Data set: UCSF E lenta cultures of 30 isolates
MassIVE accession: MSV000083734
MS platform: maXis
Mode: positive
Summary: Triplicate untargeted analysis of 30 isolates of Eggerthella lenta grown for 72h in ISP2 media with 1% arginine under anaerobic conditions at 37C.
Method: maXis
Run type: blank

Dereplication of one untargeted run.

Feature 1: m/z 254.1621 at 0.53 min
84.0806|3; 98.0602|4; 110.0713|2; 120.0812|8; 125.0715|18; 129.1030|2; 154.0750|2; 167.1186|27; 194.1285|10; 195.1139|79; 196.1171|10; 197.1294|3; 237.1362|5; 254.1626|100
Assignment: Composition C11H20N5O2+; not identified further.
Peak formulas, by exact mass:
- 254.1626 = precursor
- 237.1362 = C11H17N4O2+ (NH3 lost)
- 195.1139 = C10H15N2O2+ (CH5N3 lost)
- 194.1285 = C10H16N3O+ (CH4N2O lost)
- 167.1186 = C9H15N2O+ (C2H5N3O lost)
- 125.0715 = C6H9N2O+
- 120.0812 = C8H10N+
- 98.0602 = C5H8NO+

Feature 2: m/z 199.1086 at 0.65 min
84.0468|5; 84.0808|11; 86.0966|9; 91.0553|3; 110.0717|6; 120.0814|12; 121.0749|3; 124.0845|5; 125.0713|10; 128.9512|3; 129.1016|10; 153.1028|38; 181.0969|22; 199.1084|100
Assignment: Composition C9H15N2O3+; not identified further.
Peak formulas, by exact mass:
- 199.1084 = precursor
- 181.0969 = C9H13N2O2+ (H2O lost)
- 153.1028 = C8H13N2O+ (CH2O2 lost)
- 125.0713 = C6H9N2O+ (C3H6O2 lost)
- 120.0814 = C8H10N+ (CH5NO3 lost)
- 91.0553 = C7H7+
- 86.0966 = C5H12N+
- 84.0808 = C5H10N+

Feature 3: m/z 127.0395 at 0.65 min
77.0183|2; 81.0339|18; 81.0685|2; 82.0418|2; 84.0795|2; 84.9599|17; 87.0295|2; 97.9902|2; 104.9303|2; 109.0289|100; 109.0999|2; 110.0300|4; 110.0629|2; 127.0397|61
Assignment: Composition C6H7O3+; not identified further.
Peak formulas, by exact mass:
- 127.0397 = precursor
- 109.0289 = C6H5O2+ (H2O lost)
- 81.0339 = C5H5O+ (CH2O2 lost)

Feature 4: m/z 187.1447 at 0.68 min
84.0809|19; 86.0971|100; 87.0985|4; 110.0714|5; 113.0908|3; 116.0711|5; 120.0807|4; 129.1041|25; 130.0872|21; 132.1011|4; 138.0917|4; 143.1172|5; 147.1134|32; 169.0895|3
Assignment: Composition C9H19N2O2+; not identified further.
Peak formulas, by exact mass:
- 147.1134 = C6H15N2O2+ (C3H4 lost)
- 138.0917 = C8H12NO+ (CH7NO lost)
- 130.0872 = C6H12NO2+ (C3H7N lost)
- 116.0711 = C5H10NO2+ (C4H9N lost)
- 86.0971 = C5H12N+
- 84.0809 = C5H10N+

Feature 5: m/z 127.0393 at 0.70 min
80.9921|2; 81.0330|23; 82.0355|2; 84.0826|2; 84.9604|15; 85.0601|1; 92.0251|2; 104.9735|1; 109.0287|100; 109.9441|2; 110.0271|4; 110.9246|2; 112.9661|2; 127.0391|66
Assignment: Composition C6H7O3+; not identified further.
Peak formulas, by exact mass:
- 127.0391 = precursor
- 109.0287 = C6H5O2+ (H2O lost)
- 81.0330 = C5H5O+ (CH2O2 lost)

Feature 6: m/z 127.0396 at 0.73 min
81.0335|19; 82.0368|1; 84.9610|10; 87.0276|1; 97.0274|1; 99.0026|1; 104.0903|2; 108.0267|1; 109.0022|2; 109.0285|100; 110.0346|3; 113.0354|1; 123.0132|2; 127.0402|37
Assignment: Composition C6H7O3+; not identified further.
Peak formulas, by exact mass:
- 127.0402 = precursor
- 109.0285 = C6H5O2+ (H2O lost)
- 81.0335 = C5H5O+ (CH2O2 lost)

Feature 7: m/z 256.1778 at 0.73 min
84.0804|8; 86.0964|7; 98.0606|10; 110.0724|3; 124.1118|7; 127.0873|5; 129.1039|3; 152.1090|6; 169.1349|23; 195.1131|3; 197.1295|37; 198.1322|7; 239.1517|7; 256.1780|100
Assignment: Ion C11H22N5O2+, likely [M+H]+ of C11H21N5O2; structure open.
Peak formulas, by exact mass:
- 256.1780 = precursor
- 239.1517 = C11H19N4O2+ (NH3 lost)
- 197.1295 = C10H17N2O2+ (CH5N3 lost)
- 195.1131 = C10H15N2O2+ (CH7N3 lost)
- 169.1349 = C9H17N2O+ (C2H5N3O lost)
- 127.0873 = C6H11N2O+
- 124.1118 = C8H14N+
- 110.0724 = C5H8N3+
- 98.0606 = C5H8NO+
- 86.0964 = C5H12N+
- 84.0804 = C5H10N+
Structure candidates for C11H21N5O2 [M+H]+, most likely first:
- CC(C)C1NC(=O)C(CCCNC(=N)N)NC1=O (in silico) 0.11
- none of these 0.89

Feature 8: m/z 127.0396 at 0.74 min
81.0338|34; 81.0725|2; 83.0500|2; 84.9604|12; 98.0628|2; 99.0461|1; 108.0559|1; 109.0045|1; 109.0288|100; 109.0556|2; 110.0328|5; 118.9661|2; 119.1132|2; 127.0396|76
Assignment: Composition C6H7O3+; not identified further.
Peak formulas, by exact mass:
- 127.0396 = precursor
- 109.0288 = C6H5O2+ (H2O lost)
- 81.0338 = C5H5O+ (CH2O2 lost)

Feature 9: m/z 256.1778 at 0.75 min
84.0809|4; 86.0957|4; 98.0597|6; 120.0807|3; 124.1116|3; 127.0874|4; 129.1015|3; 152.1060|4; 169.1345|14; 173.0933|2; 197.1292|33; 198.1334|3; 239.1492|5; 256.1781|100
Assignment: Ion C11H22N5O2+, likely [M+H]+ of C11H21N5O2; structure open. Likely class: Carboxylic acids and derivatives.
Peak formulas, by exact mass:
- 256.1781 = precursor
- 197.1292 = C10H17N2O2+ (CH5N3 lost)
- 169.1345 = C9H17N2O+ (C2H5N3O lost)
- 152.1060 = C7H12N4+•
- 127.0874 = C6H11N2O+
- 124.1116 = C8H14N+
- 120.0807 = C8H10N+
- 98.0597 = C5H8NO+
- 86.0957 = C5H12N+
- 84.0809 = C5H10N+
Structure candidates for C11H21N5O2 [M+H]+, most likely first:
- CC(C)C1NC(=O)C(CCCNC(=N)N)NC1=O (in silico) 0.18
- none of these 0.82

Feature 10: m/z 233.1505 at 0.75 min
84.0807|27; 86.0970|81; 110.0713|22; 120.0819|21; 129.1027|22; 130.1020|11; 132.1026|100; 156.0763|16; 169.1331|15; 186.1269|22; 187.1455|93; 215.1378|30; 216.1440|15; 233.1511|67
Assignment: Ion C10H21N2O4+, likely [M+H]+ of C10H20N2O4; structure open.
Peak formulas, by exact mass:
- 233.1511 = precursor
- 187.1455 = C9H19N2O2+ (CH2O2 lost)
- 169.1331 = C9H17N2O+ (CH2O2 + H2O lost)
- 132.1026 = C6H14NO2+
- 129.1027 = C6H13N2O+
- 120.0819 = C8H10N+
- 86.0970 = C5H12N+
- 84.0807 = C5H10N+
Structure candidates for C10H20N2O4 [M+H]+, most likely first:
- Threonylleucine, CC(C)CC(NC(=O)C(N)C(C)O)C(=O)O 0.06
- Thr-Ile, CCC(C)C(NC(=O)C(N)C(C)O)C(=O)O 0.04
- none of these 0.90

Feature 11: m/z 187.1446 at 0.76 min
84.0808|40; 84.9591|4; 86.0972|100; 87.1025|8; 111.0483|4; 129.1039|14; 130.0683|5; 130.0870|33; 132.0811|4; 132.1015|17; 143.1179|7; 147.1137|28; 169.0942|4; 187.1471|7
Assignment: Composition C9H19N2O2+; not identified further.
Peak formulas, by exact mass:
- 147.1137 = C6H15N2O2+ (C3H4 lost)
- 143.1179 = C7H15N2O+ (C2H4O lost)
- 132.1015 = C6H14NO2+ (C3H5N lost)
- 130.0870 = C6H12NO2+ (C3H7N lost)
- 86.0972 = C5H12N+
- 84.0808 = C5H10N+

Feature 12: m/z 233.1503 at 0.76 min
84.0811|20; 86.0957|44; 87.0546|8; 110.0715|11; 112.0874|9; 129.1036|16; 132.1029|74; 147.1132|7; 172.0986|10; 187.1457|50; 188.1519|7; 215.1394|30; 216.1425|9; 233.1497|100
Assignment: Ion C10H21N2O4+, likely [M+H]+ of C10H20N2O4; structure open.
Peak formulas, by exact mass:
- 233.1497 = precursor
- 215.1394 = C10H19N2O3+ (H2O lost)
- 187.1457 = C9H19N2O2+ (CH2O2 lost)
- 147.1132 = C6H15N2O2+ (C4H6O2 lost)
- 132.1029 = C6H14NO2+
- 129.1036 = C6H13N2O+
- 87.0546 = C3H7N2O+
- 86.0957 = C5H12N+
- 84.0811 = C5H10N+
Structure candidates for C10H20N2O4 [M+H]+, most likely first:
- Threonylleucine, CC(C)CC(NC(=O)C(N)C(C)O)C(=O)O 0.06
- Thr-Ile, CCC(C)C(NC(=O)C(N)C(C)O)C(=O)O 0.04
- none of these 0.90

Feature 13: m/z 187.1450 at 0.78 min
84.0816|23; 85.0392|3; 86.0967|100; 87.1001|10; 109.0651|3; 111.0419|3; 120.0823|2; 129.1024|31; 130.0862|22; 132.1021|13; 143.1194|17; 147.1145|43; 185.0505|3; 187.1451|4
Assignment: Composition C9H19N2O2+; not identified further.
Peak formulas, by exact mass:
- 187.1451 = precursor
- 143.1194 = C7H15N2O+ (C2H4O lost)
- 132.1021 = C6H14NO2+ (C3H5N lost)
- 130.0862 = C6H12NO2+ (C3H7N lost)
- 129.1024 = C6H13N2O+ (C3H6O lost)
- 86.0967 = C5H12N+
- 84.0816 = C5H10N+

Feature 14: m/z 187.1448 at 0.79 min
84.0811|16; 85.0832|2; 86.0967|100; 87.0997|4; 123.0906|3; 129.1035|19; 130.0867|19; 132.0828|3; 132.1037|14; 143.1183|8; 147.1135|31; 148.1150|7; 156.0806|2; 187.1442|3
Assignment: Composition C9H19N2O2+; not identified further.
Peak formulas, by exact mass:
- 187.1442 = precursor
- 147.1135 = C6H15N2O2+ (C3H4 lost)
- 143.1183 = C7H15N2O+ (C2H4O lost)
- 130.0867 = C6H12NO2+ (C3H7N lost)
- 129.1035 = C6H13N2O+ (C3H6O lost)
- 86.0967 = C5H12N+
- 84.0811 = C5H10N+

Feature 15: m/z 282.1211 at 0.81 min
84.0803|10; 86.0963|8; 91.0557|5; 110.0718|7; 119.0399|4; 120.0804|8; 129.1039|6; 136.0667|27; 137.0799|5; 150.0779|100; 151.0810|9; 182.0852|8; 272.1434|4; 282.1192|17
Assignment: Composition C11H16N5O4+; not identified further. Likely class: Purine nucleosides.
Peak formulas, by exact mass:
- 282.1192 = precursor
- 150.0779 = C6H8N5+
- 120.0804 = C8H10N+
- 110.0718 = C5H8N3+
- 86.0963 = C5H12N+
- 84.0803 = C5H10N+

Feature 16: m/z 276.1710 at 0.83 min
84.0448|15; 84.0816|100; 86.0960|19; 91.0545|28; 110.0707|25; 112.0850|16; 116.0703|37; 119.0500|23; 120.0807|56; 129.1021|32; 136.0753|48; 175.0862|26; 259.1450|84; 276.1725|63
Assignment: Ion formula probably C15H22N3O2+.
Peak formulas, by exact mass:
- 276.1725 = precursor
- 259.1450 = C15H19N2O2+ (NH3 lost)
- 175.0862 = C10H11N2O+
- 136.0753 = C8H10NO+
- 129.1021 = C6H13N2O+
- 120.0807 = C8H10N+
- 119.0500 = C8H7O+
- 116.0703 = C5H10NO2+
- 110.0707 = C5H8N3+
- 91.0545 = C7H7+
- 86.0960 = C5H12N+
- 84.0816 = C5H10N+
- 84.0448 = C4H6NO+
Structure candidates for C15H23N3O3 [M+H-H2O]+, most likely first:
- Lysylphenylalanine, NCCCCC(N)C(=O)NC(Cc1ccccc1)C(=O)O 0.14
- none of these 0.86

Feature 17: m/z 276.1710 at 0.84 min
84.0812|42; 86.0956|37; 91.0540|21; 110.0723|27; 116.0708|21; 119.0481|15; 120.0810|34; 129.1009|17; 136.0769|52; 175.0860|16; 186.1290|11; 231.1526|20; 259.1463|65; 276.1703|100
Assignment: Composition C15H22N3O2+; not identified further.
Peak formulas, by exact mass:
- 276.1703 = precursor
- 259.1463 = C15H19N2O2+ (NH3 lost)
- 186.1290 = C13H16N+ (C2H6N2O2 lost)
- 136.0769 = C8H10NO+
- 120.0810 = C8H10N+
- 119.0481 = C6H5N3+•
- 116.0708 = C5H10NO2+
- 110.0723 = C5H8N3+
- 91.0540 = C7H7+
- 84.0812 = C5H10N+
Structure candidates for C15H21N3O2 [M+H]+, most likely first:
- 3-(4-aminobutyl)-6-benzylpiperazine-2,5-dione, NCCCCC1NC(=O)C(Cc2ccccc2)NC1=O 0.21
- CC(C)C1(C)N=C(C(N)Cc2ccc(O)cc2)NC1=O 0.06
- none of these 0.73

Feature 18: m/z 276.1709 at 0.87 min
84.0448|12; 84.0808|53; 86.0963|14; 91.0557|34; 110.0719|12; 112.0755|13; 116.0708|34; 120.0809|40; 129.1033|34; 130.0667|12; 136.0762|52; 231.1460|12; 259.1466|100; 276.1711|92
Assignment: Composition C15H22N3O2+; not identified further.
Peak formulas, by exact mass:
- 276.1711 = precursor
- 259.1466 = C15H19N2O2+ (NH3 lost)
- 136.0762 = C8H10NO+
- 129.1033 = C6H13N2O+
- 120.0809 = C8H10N+
- 116.0708 = C5H10NO2+
- 112.0755 = C6H10NO+
- 110.0719 = C5H8N3+
- 86.0963 = C5H12N+
- 84.0808 = C5H10N+
- 84.0448 = C4H6NO+
Structure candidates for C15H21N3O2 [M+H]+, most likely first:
- 3-(4-aminobutyl)-6-benzylpiperazine-2,5-dione, NCCCCC1NC(=O)C(Cc2ccccc2)NC1=O 0.41
- none of these 0.59

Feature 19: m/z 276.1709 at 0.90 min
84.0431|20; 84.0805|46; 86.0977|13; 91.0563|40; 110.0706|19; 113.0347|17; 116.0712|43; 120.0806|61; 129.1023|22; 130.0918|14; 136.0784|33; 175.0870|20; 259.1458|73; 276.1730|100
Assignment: Composition C15H22N3O2+; not identified further. Likely class: Carboxylic acids and derivatives.
Peak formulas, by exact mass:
- 276.1730 = precursor
- 259.1458 = C15H19N2O2+ (NH3 lost)
- 175.0870 = C10H11N2O+
- 129.1023 = C6H13N2O+
- 120.0806 = C8H10N+
- 116.0712 = C5H10NO2+
- 113.0347 = C4H5N2O2+
- 86.0977 = C5H12N+
- 84.0805 = C5H10N+
Structure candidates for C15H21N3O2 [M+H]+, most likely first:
- 3-(4-aminobutyl)-6-benzylpiperazine-2,5-dione, NCCCCC1NC(=O)C(Cc2ccccc2)NC1=O 0.41
- none of these 0.59

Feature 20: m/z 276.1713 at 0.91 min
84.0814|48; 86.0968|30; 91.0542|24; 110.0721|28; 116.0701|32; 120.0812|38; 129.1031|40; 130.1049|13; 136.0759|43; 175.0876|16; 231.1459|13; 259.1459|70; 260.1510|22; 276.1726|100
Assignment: Ion C15H22N3O2+, likely [M+H]+ of C15H21N3O2; structure open.
Peak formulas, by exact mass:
- 276.1726 = precursor
- 259.1459 = C15H19N2O2+ (NH3 lost)
- 175.0876 = C10H11N2O+
- 136.0759 = C8H10NO+
- 129.1031 = C6H13N2O+
- 120.0812 = C8H10N+
- 116.0701 = C5H10NO2+
- 110.0721 = C5H8N3+
- 91.0542 = C7H7+
- 86.0968 = C5H12N+
- 84.0814 = C5H10N+

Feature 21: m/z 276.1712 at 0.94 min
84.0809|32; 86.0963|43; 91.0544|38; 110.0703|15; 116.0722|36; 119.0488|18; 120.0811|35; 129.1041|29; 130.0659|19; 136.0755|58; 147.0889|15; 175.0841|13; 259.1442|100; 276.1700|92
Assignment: Composition C15H22N3O2+; not identified further.
Peak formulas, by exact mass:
- 276.1700 = precursor
- 259.1442 = C15H19N2O2+ (NH3 lost)
- 136.0755 = C8H10NO+
- 130.0659 = C9H8N+
- 120.0811 = C8H10N+
- 119.0488 = C8H7O+
- 91.0544 = C7H7+
- 86.0963 = C5H12N+
- 84.0809 = C5H10N+
Structure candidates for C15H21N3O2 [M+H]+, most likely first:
- 3-(4-aminobutyl)-6-benzylpiperazine-2,5-dione, NCCCCC1NC(=O)C(Cc2ccccc2)NC1=O 0.21
- CC(C)C1(C)N=C(C(N)Cc2ccc(O)cc2)NC1=O 0.06
- none of these 0.73

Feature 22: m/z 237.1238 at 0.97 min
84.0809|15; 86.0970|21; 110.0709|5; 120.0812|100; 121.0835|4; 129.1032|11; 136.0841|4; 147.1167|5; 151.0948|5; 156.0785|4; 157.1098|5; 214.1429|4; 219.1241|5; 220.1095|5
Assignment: Ion C12H17N2O3+, likely [M+H]+ of C12H16N2O3; structure open.
Peak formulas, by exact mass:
- 147.1167 = C11H15+ (CH2N2O3 lost)
- 129.1032 = C6H13N2O+
- 120.0812 = C8H10N+
- 86.0970 = C5H12N+
- 84.0809 = C5H10N+

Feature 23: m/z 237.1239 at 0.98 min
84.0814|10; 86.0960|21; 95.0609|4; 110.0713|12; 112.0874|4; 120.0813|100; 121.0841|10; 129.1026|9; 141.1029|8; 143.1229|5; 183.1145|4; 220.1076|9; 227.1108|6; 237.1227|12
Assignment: Ion C12H17N2O3+, likely [M+H]+ of C12H16N2O3; structure open. Likely class: Carboxylic acids and derivatives.
Peak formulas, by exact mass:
- 237.1227 = precursor
- 183.1145 = C9H15N2O2+ (C3H2O lost)
- 141.1029 = C7H13N2O+ (C5H4O2 lost)
- 129.1026 = C6H13N2O+
- 120.0813 = C8H10N+
- 95.0609 = C5H7N2+
- 86.0960 = C5H12N+
- 84.0814 = C5H10N+

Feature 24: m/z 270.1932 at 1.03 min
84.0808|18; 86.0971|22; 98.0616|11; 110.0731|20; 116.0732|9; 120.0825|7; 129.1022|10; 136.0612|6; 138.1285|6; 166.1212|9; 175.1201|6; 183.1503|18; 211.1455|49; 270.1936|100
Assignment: Ion C12H24N5O2+, likely [M+H]+ of C12H23N5O2; structure open.
Peak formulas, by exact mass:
- 270.1936 = precursor
- 211.1455 = C11H19N2O2+ (CH5N3 lost)
- 183.1503 = C10H19N2O+ (C2H5N3O lost)
- 175.1201 = C6H15N4O2+ (C6H9N lost)
- 166.1212 = C8H14N4+•
- 138.1285 = C9H16N+
- 129.1022 = C6H13N2O+
- 86.0971 = C5H12N+
- 84.0808 = C5H10N+
Structure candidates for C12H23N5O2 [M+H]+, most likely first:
- cyclo(L-Leu-Arg), CC(C)CC1NC(=O)C(CCCNC(=N)N)NC1=O 0.49
- CCC(C)C1NC(=O)C(CCCNC(=N)N)NC1=O (in silico) 0.08
- none of these 0.43

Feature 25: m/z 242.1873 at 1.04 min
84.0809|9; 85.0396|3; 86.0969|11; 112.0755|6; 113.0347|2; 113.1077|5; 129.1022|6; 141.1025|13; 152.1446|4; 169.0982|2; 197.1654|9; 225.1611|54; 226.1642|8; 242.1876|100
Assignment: Ion C12H24N3O2+, likely [M+H]+ of C12H23N3O2; structure open.
Peak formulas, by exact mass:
- 242.1876 = precursor
- 225.1611 = C12H21N2O2+ (NH3 lost)
- 197.1654 = C11H21N2O+ (CH3NO lost)
- 169.0982 = C8H13N2O2+ (C4H11N lost)
- 152.1446 = C10H18N+ (C2H6N2O2 lost)
- 141.1025 = C7H13N2O+
- 129.1022 = C6H13N2O+
- 113.1077 = C6H13N2+
- 113.0347 = C4H5N2O2+
- 112.0755 = C6H10NO+
- 86.0969 = C5H12N+
- 85.0396 = C3H5N2O+
- 84.0809 = C5H10N+
Structure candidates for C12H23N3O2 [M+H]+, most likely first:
- 3-(4-aminobutyl)-6-(2-methylpropyl)piperazine-2,5-dione, CC(C)CC1NC(=O)C(CCCCN)NC1=O 0.40
- 3-(4-aminobutyl)-6-[(2S)-butan-2-yl]piperazine-2,5-dione, CCC(C)C1NC(=O)C(CCCCN)NC1=O (in silico) 0.10
- none of these 0.50

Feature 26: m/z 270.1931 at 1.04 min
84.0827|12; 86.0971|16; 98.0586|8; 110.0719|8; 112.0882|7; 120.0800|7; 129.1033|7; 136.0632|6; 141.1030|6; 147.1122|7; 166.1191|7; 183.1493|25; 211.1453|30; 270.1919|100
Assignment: Ion C12H24N5O2+, likely [M+H]+ of C12H23N5O2; structure open.
Peak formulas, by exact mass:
- 270.1919 = precursor
- 211.1453 = C11H19N2O2+ (CH5N3 lost)
- 183.1493 = C10H19N2O+ (C2H5N3O lost)
- 141.1030 = C7H13N2O+
- 136.0632 = C5H6N5+
- 129.1033 = C6H13N2O+
- 112.0882 = C5H10N3+
- 110.0719 = C5H8N3+
- 86.0971 = C5H12N+
Structure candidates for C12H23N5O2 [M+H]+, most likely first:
- cyclo(L-Leu-Arg), CC(C)CC1NC(=O)C(CCCNC(=N)N)NC1=O 0.49
- CCC(C)C1NC(=O)C(CCCNC(=N)N)NC1=O (in silico) 0.08
- none of these 0.43

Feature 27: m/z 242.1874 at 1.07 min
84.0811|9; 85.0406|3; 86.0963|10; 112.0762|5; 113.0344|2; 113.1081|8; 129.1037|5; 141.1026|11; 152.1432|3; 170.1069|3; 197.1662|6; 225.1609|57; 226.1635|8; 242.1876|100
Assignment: Ion C12H24N3O2+, likely [M+H]+ of C12H23N3O2; structure open.
Peak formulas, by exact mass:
- 242.1876 = precursor
- 225.1609 = C12H21N2O2+ (NH3 lost)
- 197.1662 = C11H21N2O+ (CH3NO lost)
- 152.1432 = C10H18N+ (C2H6N2O2 lost)
- 141.1026 = C7H13N2O+
- 129.1037 = C6H13N2O+
- 113.1081 = C6H13N2+
- 113.0344 = C4H5N2O2+
- 112.0762 = C6H10NO+
- 86.0963 = C5H12N+
- 85.0406 = C3H5N2O+
- 84.0811 = C5H10N+
Structure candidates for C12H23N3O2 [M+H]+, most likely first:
- 3-(4-aminobutyl)-6-(2-methylpropyl)piperazine-2,5-dione, CC(C)CC1NC(=O)C(CCCCN)NC1=O 0.40
- 3-(4-aminobutyl)-6-[(2S)-butan-2-yl]piperazine-2,5-dione, CCC(C)C1NC(=O)C(CCCCN)NC1=O (in silico) 0.10
- none of these 0.50

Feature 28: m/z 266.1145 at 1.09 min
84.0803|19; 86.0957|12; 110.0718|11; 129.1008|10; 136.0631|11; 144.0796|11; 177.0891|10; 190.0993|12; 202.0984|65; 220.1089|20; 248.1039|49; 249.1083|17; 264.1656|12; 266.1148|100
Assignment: Ion C12H16N3O4+, likely [M+H]+ of C12H15N3O4; structure open.
Peak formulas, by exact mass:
- 266.1148 = precursor
- 248.1039 = C12H14N3O3+ (H2O lost)
- 220.1089 = C11H14N3O2+ (CH2O2 lost)
- 202.0984 = C11H12N3O+ (CH2O2 + H2O lost)
- 136.0631 = C7H8N2O+•
- 110.0718 = C5H8N3+
- 84.0803 = C5H10N+

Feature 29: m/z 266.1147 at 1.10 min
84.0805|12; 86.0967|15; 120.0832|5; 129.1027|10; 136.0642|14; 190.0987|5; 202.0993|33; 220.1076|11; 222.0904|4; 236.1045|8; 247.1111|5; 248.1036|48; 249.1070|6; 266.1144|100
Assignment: Ion formula probably C12H16N3O4+.
Peak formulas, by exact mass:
- 266.1144 = precursor
- 248.1036 = C12H14N3O3+ (H2O lost)
- 236.1045 = C11H14N3O3+ (CH2O lost)
- 220.1076 = C11H14N3O2+ (CH2O2 lost)
- 202.0993 = C11H12N3O+ (CH2O2 + H2O lost)
- 190.0987 = C10H12N3O+ (C2H4O3 lost)
- 136.0642 = C7H8N2O+•
- 129.1027 = C6H13N2O+
- 86.0967 = C5H12N+
- 84.0805 = C5H10N+
Structure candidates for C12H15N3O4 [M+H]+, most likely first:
- O=C(O)C(Cc1cnc[nH]1)NCc1ccc(CO)o1 0.17
- none of these 0.83

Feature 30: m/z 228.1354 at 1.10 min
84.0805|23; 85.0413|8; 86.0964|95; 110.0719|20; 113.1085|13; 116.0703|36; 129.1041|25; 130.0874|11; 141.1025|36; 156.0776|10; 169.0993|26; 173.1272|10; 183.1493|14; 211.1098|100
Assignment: Ion C10H18N3O3+, likely [M+H]+ of C10H17N3O3; structure open.
Peak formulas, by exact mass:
- 211.1098 = C10H15N2O3+ (NH3 lost)
- 156.0776 = C6H10N3O2+ (C4H8O lost)
- 141.1025 = C7H13N2O+ (C3H5NO2 lost)
- 130.0874 = C6H12NO2+ (C4H6N2O lost)
- 116.0703 = C5H10NO2+
- 113.1085 = C6H13N2+
- 110.0719 = C5H8N3+
- 86.0964 = C5H12N+
- 84.0805 = C5H10N+
Structure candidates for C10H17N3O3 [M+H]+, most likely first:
- CC(C)CC1NC(=O)C(CC(N)=O)NC1=O 0.30
- Cordycedipeptide A, CCC(C)C1NC(=O)C(CC(N)=O)NC1=O 0.12
- none of these 0.58
